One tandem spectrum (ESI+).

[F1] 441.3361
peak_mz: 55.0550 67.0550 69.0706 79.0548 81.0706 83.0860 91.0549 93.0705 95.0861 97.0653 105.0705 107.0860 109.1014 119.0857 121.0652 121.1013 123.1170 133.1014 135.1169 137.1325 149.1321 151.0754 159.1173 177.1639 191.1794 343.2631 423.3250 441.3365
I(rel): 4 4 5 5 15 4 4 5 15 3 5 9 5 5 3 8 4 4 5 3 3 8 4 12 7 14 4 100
label: [C4H7+] [C5H7+] [C5H9+] [C6H7+] [C6H9+] [C6H11+] [C7H7+] [C7H9+] [C7H11+] [C6H9O+] [C8H9+] [C8H11+] [C8H13+] [C9H11+] [C8H9O+] [C9H13+] [C9H15+] [C10H13+] [C10H15+] [C10H17+] [C11H17+] - [C12H15+] [C13H21+] - - - [C29H45O3+ precursor]
Interpretation: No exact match. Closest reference: enoxolone, CC1(C(=O)O)CCC2(C)CCC3(C)C(=CC(=O)C4C5(C)CCC(O)C(C)(C)C5CCC43C)C2C1 ([M+H-H2O]+ 453.3363), shifted by -12.0000 (-C). That gives C29H45O3+. The link is tentative. CE 27.5.

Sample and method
Source given for the study: Adiantum capillus-veneris
Instrument: Q Exactive
Title: Reference metabolome of Adiantum capillus-veneris, several tissues, redundant spectra removed
